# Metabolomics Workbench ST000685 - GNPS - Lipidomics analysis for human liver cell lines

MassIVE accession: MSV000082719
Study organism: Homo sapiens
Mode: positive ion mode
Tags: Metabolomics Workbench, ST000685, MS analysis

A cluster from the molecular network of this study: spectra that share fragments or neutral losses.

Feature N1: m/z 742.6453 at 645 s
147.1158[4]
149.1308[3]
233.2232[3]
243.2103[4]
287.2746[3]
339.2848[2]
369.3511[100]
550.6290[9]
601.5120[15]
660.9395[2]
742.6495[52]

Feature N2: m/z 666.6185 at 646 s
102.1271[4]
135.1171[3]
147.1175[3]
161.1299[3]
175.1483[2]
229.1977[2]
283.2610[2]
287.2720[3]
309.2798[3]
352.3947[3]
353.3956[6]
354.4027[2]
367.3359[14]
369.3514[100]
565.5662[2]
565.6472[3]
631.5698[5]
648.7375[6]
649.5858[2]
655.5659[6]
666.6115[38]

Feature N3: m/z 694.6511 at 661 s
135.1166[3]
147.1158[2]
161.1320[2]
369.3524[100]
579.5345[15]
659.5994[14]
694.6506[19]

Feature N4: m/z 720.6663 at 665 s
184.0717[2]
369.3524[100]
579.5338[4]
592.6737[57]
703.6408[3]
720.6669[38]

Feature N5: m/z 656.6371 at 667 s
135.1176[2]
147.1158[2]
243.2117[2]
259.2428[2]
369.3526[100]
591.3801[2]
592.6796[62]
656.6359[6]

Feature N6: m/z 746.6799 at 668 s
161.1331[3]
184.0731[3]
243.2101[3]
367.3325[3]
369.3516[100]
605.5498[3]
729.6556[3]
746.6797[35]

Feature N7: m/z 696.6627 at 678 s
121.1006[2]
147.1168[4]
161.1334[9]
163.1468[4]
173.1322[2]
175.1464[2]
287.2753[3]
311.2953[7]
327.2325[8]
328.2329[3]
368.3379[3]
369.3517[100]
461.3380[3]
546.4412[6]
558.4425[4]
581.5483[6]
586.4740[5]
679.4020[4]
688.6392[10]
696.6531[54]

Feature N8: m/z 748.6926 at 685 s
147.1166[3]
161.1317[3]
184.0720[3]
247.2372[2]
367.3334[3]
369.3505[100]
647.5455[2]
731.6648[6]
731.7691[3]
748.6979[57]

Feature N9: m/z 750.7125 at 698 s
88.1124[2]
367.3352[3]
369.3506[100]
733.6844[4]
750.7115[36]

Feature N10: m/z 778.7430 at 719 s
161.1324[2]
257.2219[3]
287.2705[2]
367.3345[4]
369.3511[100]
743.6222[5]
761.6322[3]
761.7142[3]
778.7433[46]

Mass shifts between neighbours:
N9 vs N6: delta m/z 4.0326, +H4
N8 vs N6: delta m/z 2.0126, +H2
N10 vs N6: delta m/z 32.0630, +C2H8
N6 vs N1: delta m/z 4.0346, +H4
N6 vs N3: delta m/z 52.0288, +C4H4
N6 vs N4: delta m/z 26.0137, +C2H2
N6 vs N2: delta m/z 80.0614, +C6H8
N6 vs N5: delta m/z 90.0428, +C7H6
N6 vs N7: delta m/z 50.0172, +C4H2

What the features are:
N6: CE 24:4, C51H84O2, [M+NH4]+; cholesteryl ester by its class-specific fragments. Double-bond position and branching are not determined.
N9: [M+NH4]+ of CE 24:2, C51H88O2 (rule-based lipid annotation).
N8: CE 24:3, C51H86O2, [M+NH4]+; cholesteryl ester by its class-specific fragments. Double-bond position and branching are not determined.
N10: Ion formula C53H96NO2+; adduct and structure open. Class: Steroids and steroid derivatives.
N1: Ion formula C51H84NO2+; adduct and structure open. Class: Steroids and steroid derivatives.
N3: [M+NH4]+ of CE 20:2, C47H80O2 (rule-based lipid annotation). Double-bond position and branching are not determined.
N4: cholesteryl ester; CE 22:3; C49H82O2; [M+NH4]+.
N2: CE 18:2, C45H76O2, [M+NH4]+; cholesteryl ester by its class-specific fragments. Double-bond position and branching are not determined.
N5: Fragments are those of a cholesteryl ester. Mass fits CE 17:0, C44H78O2, as [M+NH4]+.
N7: Fragments are those of a cholesteryl ester. Mass fits CE 20:1, C47H82O2, as [M+NH4]+.
